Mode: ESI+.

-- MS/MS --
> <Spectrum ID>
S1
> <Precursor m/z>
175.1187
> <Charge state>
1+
'60.0561','67' '70.0655','100'[C4H8N+] '116.0706','62'[C5H10NO2+ (loss of CH5N3)] '130.0975','25'[C5H12N3O+ (loss of CH3NO)] '132.9582','14' '133.0346','28'
'145.0346','12' '151.0452','9' '158.0926','18'[C6H12N3O2+ (loss of NH3)] '175.1190','64'[precursor]
Call: [M+H]+ of C6H14N4O2. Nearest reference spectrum Arginine, N=C(N)NCCCC(N)C(=O)O; the fit is partial, so an isomer is as likely. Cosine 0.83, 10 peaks. Retention 15 s.

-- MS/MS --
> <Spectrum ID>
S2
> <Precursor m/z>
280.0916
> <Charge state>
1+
'85.0285','2' '86.0965','17'[C5H12N+] '104.1070','80'[C5H14NO+ choline] '191.0389','5' '200.0441','3' '221.0188','100'[C5H11NaO6P+ (piece *CCOP(=O)([O-])OCC(O)CO)]
'222.0223','2' '280.0919','34'[precursor]
Call: Glycero-3-phosphocholine, C[N+](C)(C)CCOP(=O)([O-])OCC(O)CO; C8H20NO6P, [M+Na]+. No standard was run. Estimated probability 0.97. Retention 17 s.
Possible structures for C8H20NO6P [M+Na]+ (probability): Glycero-3-phosphocholine, C[N+](C)(C)CCOP(=O)([O-])OCC(O)CO: 0.97; something else: 0.03

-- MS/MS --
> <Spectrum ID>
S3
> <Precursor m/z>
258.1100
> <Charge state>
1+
'60.0812','3'[C3H10N+] '86.0965','7'[C5H12N+] '104.1070','100'[C5H14NO+] '105.1102','2' '124.9998','11'[C2H6O4P+] '184.0734','7'[C5H15NO4P+ (loss of C3H6O2)]
'258.1100','13'[precursor]
Call: Level 2: Glycero-3-phosphocholine | C8H21NO6P | [M]+ | C[N+](C)(C)CCOP(=O)(O)OCC(O)CO. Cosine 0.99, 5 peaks. Retention 17 s.

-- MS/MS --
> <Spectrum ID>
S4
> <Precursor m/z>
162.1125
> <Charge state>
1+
'60.0812','22'[C3H10N+] '85.0285','10'[C4H5O2+ (loss of C3H11NO)] '98.0600','1' '102.0913','9'[C5H12NO+ (loss of C2H4O2)] '103.0389','35'[C4H7O3+ (loss of C3H9N)] '162.1124','100'[precursor]
Call: The ion is C7H16NO3+. Estimated probability 1.00. Retention 17 s.

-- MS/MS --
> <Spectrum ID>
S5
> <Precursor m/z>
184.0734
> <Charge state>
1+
'60.0812','13'[C3H10N+] '71.0732','2' '86.0965','65'[C5H12N+ (loss of H3PO4)] '98.9841','3'[H4O4P+ (loss of C5H11N)] '104.1070','2' '124.9998','46'[C2H6O4P+ (loss of C3H9N)]
'184.0733','100'[precursor]
Call: The ion is C5H15NO4P+. Estimated probability 1.00. Retention 18 s.
Possible structures for C5H14NO4P [M]+ (probability): Phosphocholine, C[N+](C)(C)CCOP(=O)([O-])O: 0.48; something else: 0.52

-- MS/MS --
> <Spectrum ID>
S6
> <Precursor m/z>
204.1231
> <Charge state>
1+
'60.0812','15'[C3H10N+ protonated trimethylamine] '70.0654','2' '84.0809','4' '85.0285','100'[C4H5O2+ acylcarnitine marker] '144.1021','3'[C7H14NO2+ (loss of C2H4O2)] '145.0497','13'[C6H9O4+ (piece *CC(CC(=O)O)OC(C)=O)]
'204.1233','30'[precursor]
Call: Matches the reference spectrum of Acetylcarnitine. Formula C9H18NO4, ion [M]+, structure CC(=O)OC(CC(=O)O)C[N+](C)(C)C. Lipid shorthand: CAR 2:0. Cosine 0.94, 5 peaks. Retention 18 s.

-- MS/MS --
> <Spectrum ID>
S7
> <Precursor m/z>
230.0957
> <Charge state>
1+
'60.0812','29'[C3H10N+ protonated trimethylamine] '68.0499','2'[C4H6N+] '69.0576','4' '86.0060','2'[C3H4NS+] '100.0217','3'[C4H6NS+] '127.0325','100'[C5H7N2S+]
'186.1061','41'[C8H16N3S+ (loss of CO2)] '230.0959','13'[precursor]
Call: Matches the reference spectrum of Ergothioneine. Formula C9H15N3O2S, ion [M+H]+, structure C[N+](C)(C)C(Cc1c[nH]c(=S)[nH]1)C(=O)[O-]. Stereochemistry is not determined. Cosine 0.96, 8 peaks. Retention 18 s.

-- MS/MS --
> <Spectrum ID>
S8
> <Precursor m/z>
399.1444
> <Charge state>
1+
'56.0500','9' '69.0338','4' '97.0285','65'[C5H5O2+] '102.0551','38'[C4H8NO2+] '136.0618','80'[C5H6N5+ protonated adenine] '198.9862','9'
'240.9963','4' '250.0935','100'[C10H12N5O3+ (piece *CC1OC(n2cnc3c(N)ncnc32)C(O)C1O)] '251.0964','4' '298.0967','12'[C11H16N5O3S+]
Call: Level 2: S-adenosyl-L-methionine | C15H22N6O5S | [M+H]+ | C[S+](CCC(N)C(=O)[O-])CC1OC(n2cnc3c(N)ncnc32)C(O)C1O. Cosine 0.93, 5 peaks. Retention 19 s.

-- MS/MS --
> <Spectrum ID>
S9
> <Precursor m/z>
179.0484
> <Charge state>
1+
'58.9955','12'[C2H3S+] '76.0218','100'[C2H6NS+] '86.9899','5'[C3H3OS+ (loss of C2H8N2O2)] '88.0218','2' '116.0165','35'[C4H6NOS+ (loss of CH5NO2)] '144.0114','15'[C5H6NO2S+ (loss of H2O + NH3)]
'162.0220','18'[C5H8NO3S+ (loss of NH3)] '179.0483','2'[precursor]
Call: Neutral formula C5H10N2O3S ([M+H]+); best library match Cys-gly, SMILES NC(CS)C(O)=NCC(=O)O. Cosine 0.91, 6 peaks. Retention 20 s.

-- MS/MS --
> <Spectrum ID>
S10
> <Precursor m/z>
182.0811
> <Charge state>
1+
'91.0543','8'[C7H7+ (loss of C2H5NO3)] '95.0491','3'[C6H7O+ (loss of C3H5NO2)] '119.0492','25'[C8H7O+ (loss of CH5NO2)] '123.0441','41'[C7H7O2+ (loss of C2H5NO)] '136.0758','100'[C8H10NO+ (loss of CH2O2)] '137.0792','4'
'147.0441','20'[C9H7O2+ (loss of H2O + NH3)] '159.0137','6' '165.0547','34'[C9H9O3+ (loss of NH3)] '182.0804','3'[precursor]
Call: [M+H]+ of Tyrosine (C9H11NO3); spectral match. NC(Cc1ccc(O)cc1)C(=O)O. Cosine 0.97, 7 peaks. Retention 22 s.

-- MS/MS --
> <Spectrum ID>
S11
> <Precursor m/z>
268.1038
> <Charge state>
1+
'110.0713','6'[C5H8N3+] '136.0619','100'[C5H6N5+ protonated adenine] '137.0459','27'[C5H5N4O+] '268.1036','13'[precursor]
Call: Adenosine, Nc1ncnc2c1ncn2C1OC(CO)C(O)C1O; C10H13N5O4, [M+H]+. No standard was run. Estimated probability 0.92. Retention 22 s.
Possible structures for C10H13N5O4 [M+H]+ (probability): Adenosine, Nc1ncnc2c1ncn2C1OC(CO)C(O)C1O: 0.92; something else: 0.08

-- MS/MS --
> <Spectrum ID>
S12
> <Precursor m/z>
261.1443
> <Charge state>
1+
'84.0445','8'[C4H6NO+] '84.0809','54'[C5H10N+] '85.0286','10'[C4H5O2+] '86.0965','82'[C5H12N+] '129.1023','14'[C6H13N2O+] '130.0502','16'[C5H8NO3+]
'147.0764','23'[C5H11N2O3+] '148.0606','12'[C5H10NO4+] '215.1391','27'[C10H19N2O3+ (loss of CH2O2)] '261.1445','100'[precursor]
Call: The ion is C11H21N2O5+. Estimated probability 0.99. Retention 22 s.

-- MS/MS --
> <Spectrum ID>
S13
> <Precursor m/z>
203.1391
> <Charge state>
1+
'60.0813','3' '84.0809','3' '85.0287','28'[C4H5O2+] '86.0966','100'[C5H12N+] '102.0916','9'[C5H12NO+] '112.1121','22'[C7H14N+ (loss of C2H5NO3)]
'129.1387','23'[C7H17N2+ (loss of C2H2O3)] '138.0556','2' '203.1398','2'[precursor]
Call: The ion is C9H19N2O3+. Estimated probability 1.00. Retention 24 s.

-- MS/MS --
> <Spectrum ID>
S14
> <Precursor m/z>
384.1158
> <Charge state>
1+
'136.0617','11'[C5H6N5+ protonated adenine] '162.0775','13'[C7H8N5+] '188.0568','5'[C8H6N5O+] '192.0519','3'[C7H6N5O2+] '196.9831','2' '206.0674','8'[C8H8N5O2+]
'234.0619','11' '252.0727','100'[C9H10N5O4+ (piece *n1cnc2c(NC(CC(=O)O)C(=O)O)ncnc21)] '253.0739','4' '384.1165','3'[precursor]
Call: C14H17N5O8, seen as [M+H]+. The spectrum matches S-N6-succinyladenosine, O=C(O)CC(Nc1ncnc2c1ncn2C1OC(CO)C(O)C1O)C(=O)O (MSI level 2). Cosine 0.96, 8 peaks. Retention 32 s.

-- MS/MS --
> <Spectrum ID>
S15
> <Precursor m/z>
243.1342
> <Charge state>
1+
'83.0605','15'[C4H7N2+] '84.0446','61'[C4H6NO+] '86.0966','100'[C5H12N+] '129.0660','7'[C5H9N2O2+] '132.1021','52'[C6H14NO2+] '141.0658','10'[C6H9N2O2+]
'197.1287','41'[C10H17N2O2+ (loss of CH2O2)] '243.1345','8'[precursor]
Call: The ion is C11H19N2O4+. Class: Carboxylic acids and derivatives. Estimated probability 1.00. Retention 34 s.

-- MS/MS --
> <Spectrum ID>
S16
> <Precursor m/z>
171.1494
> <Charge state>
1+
'55.0547','7'[C4H7+] '72.0447','70'[C3H6NO+ (loss of C6H13N)] '83.0856','21'[C6H11+ (loss of C3H8N2O)] '89.0710','100'[C3H9N2O+ (loss of C6H10)] '130.9664','8' '148.9771','9'
'171.1493','99'[precursor]
Call: Ion C9H19N2O+, likely [M+H]+ of C9H18N2O; structure open. Estimated probability 0.90. Retention 63 s.
Possible structures for C9H18N2O [M+H]+ (probability): 3-Cyclohexyl-1,1-dimethylurea, CN(C)C(=O)NC1CCCCC1: 0.28; something else: 0.72

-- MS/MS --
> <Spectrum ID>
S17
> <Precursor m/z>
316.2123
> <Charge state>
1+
'62.0605','3' '81.0701','8'[C6H9+] '102.0914','100'[C5H12NO+] '115.0394','2' '123.1170','21'[C9H15+] '316.2117','30'[precursor]
Call: Ion C16H30NO5+, likely [M+H]+ of C16H29NO5; structure open. Class: Fatty Acyls. Estimated probability 0.90. Retention 112 s.
Possible structures for C16H29NO5 [M+H]+ (probability): COC(=O)CCC(=O)OCCN1C(C)(C)CC(O)CC1(C)C: 0.11; CC1(C)CC(OC(=O)CCCC(=O)O)CC(C)(C)N1CCO (in silico): 0.03; COC(=O)CCC(=O)OC1CC(C)(C)N(CCO)C(C)(C)C1 (in silico): 0.03; something else: 0.83

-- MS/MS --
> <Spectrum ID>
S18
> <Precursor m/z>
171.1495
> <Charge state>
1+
'55.0547','9'[C4H7+] '72.0447','80'[C3H6NO+ (loss of C6H13N)] '83.0858','22'[C6H11+ (loss of C3H8N2O)] '89.0711','100'[C3H9N2O+ (loss of C6H10)] '92.0495','4' '107.9508','2'
'125.9612','3' '130.9663','3' '148.9776','16' '171.1494','95'[precursor]
Call: Ion C9H19N2O+, likely [M+H]+ of C9H18N2O; structure open. Estimated probability 0.90. Retention 125 s.
Possible structures for C9H18N2O [M+H]+ (probability): 3-Cyclohexyl-1,1-dimethylurea, CN(C)C(=O)NC1CCCCC1: 0.28; something else: 0.72

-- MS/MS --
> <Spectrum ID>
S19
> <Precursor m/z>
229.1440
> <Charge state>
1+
'57.0340','6'[C3H5O+] '67.0546','84'[C5H7+] '69.0705','4'[C5H9+] '81.0698','6'[C6H9+] '103.1157','5' '109.1012','100'[C8H13+]
'119.0857','6'[C9H11+] '155.1070','5'[C9H15O2+ (loss of C3H6O2)] '173.1173','32'[C9H17O3+ (loss of C3H4O)] '229.1441','30'[precursor]
Call: Ion C12H21O4+, likely [M+H]+ of C12H20O4; structure open. Estimated probability 0.98. Retention 185 s.

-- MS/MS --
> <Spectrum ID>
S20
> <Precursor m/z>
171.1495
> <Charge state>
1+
'55.0548','7'[C4H7+] '72.0447','82'[C3H6NO+ (loss of C6H13N)] '83.0857','20'[C6H11+ (loss of C3H8N2O)] '89.0711','100'[C3H9N2O+ (loss of C6H10)] '93.0572','2' '125.9608','3'
'130.9664','8' '148.9773','12' '171.1494','96'[precursor]
Call: Ion C9H19N2O+, likely [M+H]+ of C9H18N2O; structure open. Estimated probability 0.90. Retention 186 s.
Possible structures for C9H18N2O [M+H]+ (probability): 3-Cyclohexyl-1,1-dimethylurea, CN(C)C(=O)NC1CCCCC1: 0.28; something else: 0.72

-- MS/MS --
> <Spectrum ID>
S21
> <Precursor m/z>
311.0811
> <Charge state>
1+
'68.0500','4' '92.0498','4'[C6H6N+ (piece *c1ccc(N)cc1)] '108.0447','49'[C6H6NO+] '155.0685','4' '156.0117','77'[C6H6NO2S+ (piece *S(=O)(=O)c1ccc(N)cc1)] '156.0772','100'[C6H10N3O2+ (piece *Nc1cc(OC)nc(OC)n1)]
'218.0228','19'[C6H8N3O4S+ (piece *S(=O)(=O)Nc1cc(OC)nc(OC)n1)] '230.0804','4' '245.1039','18'[C12H13N4O2+ (loss of H2O2S)] '311.0808','99'[precursor]
Call: Putatively Sulfadimethoxine (C12H14N4O4S, [M+H]+): COc1cc(NS(=O)(=O)c2ccc(N)cc2)nc(OC)n1. Retention 211 s.

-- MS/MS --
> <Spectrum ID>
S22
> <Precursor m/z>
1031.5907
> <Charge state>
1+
'81.0701','4'[C6H9+] '126.0222','100'[C2H8NO3S+] '161.1331','5'[C12H17+] '199.1483','4'[C15H19+] '208.0654','5' '319.2427','13'
'337.2520','32' '355.2645','16'[C24H35O2+] '462.2670','43'[C26H40NO4S+] '480.2788','56'[C26H42NO5S+]
Call: The ion is C52H91N2O14S2+. Estimated probability 1.00. Retention 227 s.
Possible structures for C26H45NO7S [2M+H]+ (probability): taurohyocholic acid, CC(CCC(=O)NCCS(=O)(=O)O)C1CCC2C3C(O)C(O)C4CC(O)CCC4(C)C3CCC12C: 0.30; something else: 0.70

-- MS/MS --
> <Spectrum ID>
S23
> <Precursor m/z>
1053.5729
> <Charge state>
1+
'68.0919','6' '70.0570','7' '140.0167','6'[C6H6NOS+] '148.0043','100'[C2H7NNaO3S+] '192.1936','7' '502.2631','11'
'507.5652','7' '520.2705','10' '538.2831','12'
Call: The ion is C52H90N2NaO14S2+. This ion alone may not settle the call. Estimated probability 0.98. Retention 227 s.

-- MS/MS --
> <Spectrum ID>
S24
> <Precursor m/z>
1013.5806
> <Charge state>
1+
'81.0701','6'[C6H9+] '126.0222','100'[C2H8NO3S+] '196.8746','6' '278.9325','7' '337.2503','7' '462.2705','11'
'480.2769','38' '534.1923','7' '909.4026','6' '910.1762','7'
Call: The ion is C52H89N2O13S2+. This ion alone may not settle the call. Estimated probability 0.97. Retention 232 s.

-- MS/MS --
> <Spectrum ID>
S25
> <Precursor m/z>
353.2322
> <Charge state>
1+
'55.0548','34'[C4H7+] '83.0494','40'[C5H7O+] '93.0701','32'[C7H9+] '101.0599','98'[C5H9O2+] '111.0442','100'[C6H7O2+] '119.0857','31'[C9H11+]
'129.0548','65'[C6H9O3+] '181.0862','31'[C10H13O3+] '189.1637','22'[C14H21+] '317.2106','24'[C20H29O3+ (loss of 2 H2O)]
Call: The ion is C20H33O5+. Estimated probability 1.00. Retention 233 s.

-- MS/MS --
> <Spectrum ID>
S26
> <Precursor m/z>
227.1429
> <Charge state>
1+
'155.0859','6'[C12H11+ (loss of C4H8O)] '157.1015','19'[C12H13+ (loss of C4H6O)] '171.1174','9'[C13H15+ (loss of C3H4O)] '183.1176','25'[C14H15+ (loss of C2H4O)] '185.0970','14'[C13H13O+ (loss of C3H6)] '185.1326','11'[C14H17+ (loss of C2H2O)]
'194.1092','7'[C15H14+•] '199.1485','11'[C15H19+ (loss of CO)] '209.1325','27'[C16H17+ (loss of H2O)] '227.1436','100'[precursor]
Call: The ion is C16H19O+. Estimated probability 1.00. Retention 253 s.

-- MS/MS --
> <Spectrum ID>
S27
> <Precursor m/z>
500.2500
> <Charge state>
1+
'141.0186','16'[C6H5O4+] '151.0756','100'[C9H11O2+] '175.0754','5'[C11H11O2+] '191.1070','37'[C12H15O2+] '203.1070','5'[C13H15O2+] '261.1863','4'
'271.1704','13'[C18H23O2+] '289.1801','63'[C18H25O3+] '290.1822','4' '307.1893','6'
Call: Ion C24H38NO10+, likely [M+NH4]+ of C24H34O10; structure open. Estimated probability 0.97. Retention 256 s.

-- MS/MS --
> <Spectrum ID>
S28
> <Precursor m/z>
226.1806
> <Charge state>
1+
'81.0702','35'[C6H9+] '83.0856','32'[C6H11+] '93.0701','21'[C7H9+] '95.0856','26'[C7H11+] '97.1014','22'[C7H13+] '107.0858','24'[C8H11+]
'121.1012','24'[C9H13+] '163.1483','42'[C12H19+ (loss of CH5NO2)] '180.1749','85'[C12H22N+ (loss of CH2O2)] '226.1806','100'[precursor]
Call: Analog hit: FA 13:1;O2 | [M+H-H2O]+ | delta -0.9840 | +HN -O. That gives C13H24NO2+. Probably O replaced by NH (such as acid to amide); the site is not known. Treat the relationship as a lead only. Retention 261 s.

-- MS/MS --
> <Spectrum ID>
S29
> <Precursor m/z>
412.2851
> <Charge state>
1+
'76.0397','62'[C2H6NO2+] '159.1169','24'[C12H15+] '209.1330','53'[C16H17+] '213.1641','26'[C16H21+] '225.1647','23'[C17H21+] '227.1436','33'[C16H19O+]
'227.1802','25'[C17H23+] '319.2424','75'[C24H31+ (loss of C2H7NO3)] '337.2535','100'[C24H33O+ (loss of C2H5NO2)] '412.2855','91'[precursor]
Call: The ion is C26H38NO3+. Class: Steroids and steroid derivatives. Estimated probability 0.99. Retention 270 s.

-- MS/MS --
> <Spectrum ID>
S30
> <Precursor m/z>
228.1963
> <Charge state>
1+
'67.0548','33'[C5H7+] '69.0704','10'[C5H9+] '81.0703','43'[C6H9+] '83.0858','36'[C6H11+] '95.0857','100'[C7H11+] '97.1013','29'[C7H13+]
'109.1014','53'[C8H13+] '175.1481','51'[C13H19+ (loss of 2 H2O + NH3)] '193.1592','20'[C13H21O+ (loss of H2O + NH3)] '210.1852','28'[C13H24NO+ (loss of H2O)]
Call: The ion is C13H26NO2+. Estimated probability 1.00. Retention 278 s.

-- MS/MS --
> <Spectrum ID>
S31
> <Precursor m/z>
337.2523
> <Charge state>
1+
'85.0651','5'[C5H9O+] '159.1170','4'[C12H15+] '171.1172','5'[C13H15+] '183.1169','5'[C14H15+] '209.1328','100'[C16H17+] '223.1502','4'
'227.1436','53'[C16H19O+] '319.2425','59'[C24H31+ (loss of H2O)] '319.2765','4' '337.2531','46'[precursor]
Call: Ion formula probably C24H33O+. Estimated probability 0.84. Retention 296 s.

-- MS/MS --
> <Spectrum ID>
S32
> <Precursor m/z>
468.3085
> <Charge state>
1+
'86.0966','16'[C5H12N+] '104.1071','83'[C5H14NO+] '124.9999','4'[C2H6O4P+] '180.0094','3' '184.0736','100'[C5H15NO4P+] '195.1226','3'
'244.9352','3' '246.1430','3' '450.2966','3' '468.3097','5'[precursor]
Call: Fragments are those of a lysophosphatidylcholine. Mass fits LPC 14:0, C22H46NO7P, as [M+H]+. Branching and the place of the chain on the backbone are not determined. Retention 340 s.

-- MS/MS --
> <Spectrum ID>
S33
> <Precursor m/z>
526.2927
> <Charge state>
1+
'67.0546','37'[C5H7+] '79.0545','32'[C6H7+] '81.0702','22'[C6H9+] '91.0543','34'[C7H7+] '93.0700','36'[C7H9+] '95.0855','17'[C7H11+]
'105.0699','23'[C8H9+] '119.0856','22'[C9H11+] '131.0856','17'[C10H11+] '385.2742','100'[C25H37O3+]
Call: Fragments are those of a lysophosphatidylethanolamine. Mass fits LPE 22:6, C27H44NO7P, as [M+H]+. Retention 353 s.

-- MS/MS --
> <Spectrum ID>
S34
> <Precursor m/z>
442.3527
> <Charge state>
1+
'60.0812','11'[C3H10N+] '85.0286','100'[C4H5O2+] '116.1380','5' '144.1028','9'[C7H14NO2+] '277.7193','6' '442.3539','38'[precursor]
Call: acylcarnitine; CAR 18:1;O; C25H47NO5; [M+H]+. Retention 359 s.

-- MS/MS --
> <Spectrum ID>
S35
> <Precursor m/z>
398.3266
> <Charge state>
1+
'60.0813','12'[C3H10N+] '85.0286','100'[C4H5O2+] '398.3267','38'[precursor]
Call: Lipid: CAR 16:1 (C23H43NO4, [M+H]+). Retention 362 s.

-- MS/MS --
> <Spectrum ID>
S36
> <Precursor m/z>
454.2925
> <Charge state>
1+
'57.0704','17'[C4H9+] '71.0858','15'[C5H11+] '81.0698','5'[C6H9+] '83.0856','5'[C6H11+] '85.1014','5'[C6H13+] '95.0855','9'[C7H11+]
'109.1010','3' '257.2471','3' '313.2735','100'[C19H37O3+] '314.2776','9'
Call: Lipid: LPE 16:0 (C21H44NO7P, [M+H]+). Branching and the place of the chain on the backbone are not determined. Retention 363 s.

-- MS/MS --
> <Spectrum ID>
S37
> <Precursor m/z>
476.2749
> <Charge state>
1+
'65.9073','4' '83.9792','3' '120.9664','17' '176.9935','5' '195.0030','8'[C3H9NaO6P+] '313.2734','29'[C19H37O3+]
'415.2225','20'[C19H37NaO6P+ (loss of C2H7NO)] '433.2330','100'[C19H39NaO7P+ (loss of C2H5N)] '434.2340','7' '476.2755','17'[precursor]
Call: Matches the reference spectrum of LPE 16:0: C21H44NO7P, ion [M+Na]+. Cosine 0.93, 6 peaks. Retention 369 s.

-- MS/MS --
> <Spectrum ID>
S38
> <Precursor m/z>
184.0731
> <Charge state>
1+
'60.0812','12'[C3H10N+] '86.0966','55'[C5H12N+ (loss of H3PO4)] '115.9640','7' '118.9674','21' '120.9652','3' '124.9999','40'[C2H6O4P+ (loss of C3H9N)]
'141.9836','5' '150.9572','2' '155.9748','2' '184.0735','100'[precursor]
Call: The ion is C5H15NO4P+. Class: Organonitrogen compounds. May be an in-source fragment. Estimated probability 1.00. Retention 370 s.

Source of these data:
Source: Mus musculus
Mass spectrometer: Q Exactive
Study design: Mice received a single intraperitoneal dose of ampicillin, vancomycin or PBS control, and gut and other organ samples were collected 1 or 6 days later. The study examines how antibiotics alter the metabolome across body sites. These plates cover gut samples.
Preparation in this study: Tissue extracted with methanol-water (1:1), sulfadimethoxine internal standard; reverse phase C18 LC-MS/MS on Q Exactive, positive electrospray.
Sample: material: gallbladder; method: reverse phase C18, positive ESI, Q Exactive; extract: methanol-water (1:1)
Dataset: ABX 3D Mouse Plates 1-16
